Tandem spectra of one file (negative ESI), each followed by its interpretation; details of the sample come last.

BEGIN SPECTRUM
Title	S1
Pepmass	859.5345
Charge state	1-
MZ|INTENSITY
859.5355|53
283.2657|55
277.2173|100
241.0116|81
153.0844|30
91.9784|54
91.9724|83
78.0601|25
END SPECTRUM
Head-group and chain ions give phosphatidylinositol: PI 18:0_18:3, C45H81O13P, [M-H]-. RT = 9.4 min Energy setting: 27.5.
Assigned peaks: 859.5355: C45H80O13P- (precursor); 283.2657: C18H35O2-; 277.2173: C18H29O2-; 241.0116: C6H10O8P-

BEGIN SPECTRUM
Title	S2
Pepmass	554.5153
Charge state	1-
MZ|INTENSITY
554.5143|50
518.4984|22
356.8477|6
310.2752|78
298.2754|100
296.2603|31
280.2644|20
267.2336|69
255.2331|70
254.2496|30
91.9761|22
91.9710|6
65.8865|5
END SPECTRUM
Composition C34H68NO4-; not identified further. Class: Sphingolipids. (p = 0.99). RT = 9.4 min Energy setting: 27.5.
Assigned peaks: 554.5143: C34H68NO4- (precursor); 518.4984: C34H64NO2- (loss of 2 H2O); 310.2752: C19H36NO2-; 298.2754: C18H36NO2-; 296.2603: C18H34NO2-; 280.2644: C18H34NO-; 267.2336: C17H31O2-; 255.2331: C16H31O2-; 254.2496: C16H32NO-

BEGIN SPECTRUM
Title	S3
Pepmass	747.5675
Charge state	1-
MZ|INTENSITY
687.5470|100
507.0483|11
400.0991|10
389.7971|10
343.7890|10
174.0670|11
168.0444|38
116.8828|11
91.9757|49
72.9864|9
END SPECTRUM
Level 3: SM 34:1;O2 | C39H79N2O6P | [M+HCOO]-. RT = 9.4 min Energy setting: 27.5.
Assigned peaks: 687.5470: C38H76N2O6P- (loss of C2H4O2)

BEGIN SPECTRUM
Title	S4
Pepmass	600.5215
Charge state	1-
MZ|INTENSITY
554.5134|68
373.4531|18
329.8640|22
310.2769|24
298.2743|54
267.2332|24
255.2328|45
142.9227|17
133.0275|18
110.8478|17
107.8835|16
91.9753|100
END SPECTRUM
Composition C35H70NO6-; not identified further. Class: Sphingolipids. (p = 0.95). RT = 9.4 min Energy setting: 27.5.
Assigned peaks: 554.5134: C34H68NO4- (loss of CH2O2); 310.2769: C19H36NO2-; 298.2743: C18H36NO2-; 267.2332: C17H31O2-; 255.2328: C16H31O2-

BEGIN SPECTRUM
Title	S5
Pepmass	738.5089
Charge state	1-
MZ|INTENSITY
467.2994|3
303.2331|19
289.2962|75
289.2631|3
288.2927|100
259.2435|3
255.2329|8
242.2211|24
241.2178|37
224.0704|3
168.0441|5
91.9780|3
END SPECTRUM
Likely formula C41H74NO8P ([M-H]-, ion C41H73NO8P-). Class: Glycerophospholipids. (p = 0.95). RT = 9.5 min Energy setting: 27.5.
Assigned peaks: 303.2331: C20H31O2-; 288.2927: C17H38NO2-; 255.2329: C16H31O2-; 241.2178: C15H29O2-; 168.0441: C4H11NO4P-

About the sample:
Source: Mus musculus
Instrument: Thermo Q Exactive Orbitrap
Run details: medium: linoleic acid-enriched diet; material: blood plasma; treatment: dimethyl fumarate; sample source: Plasma
Project: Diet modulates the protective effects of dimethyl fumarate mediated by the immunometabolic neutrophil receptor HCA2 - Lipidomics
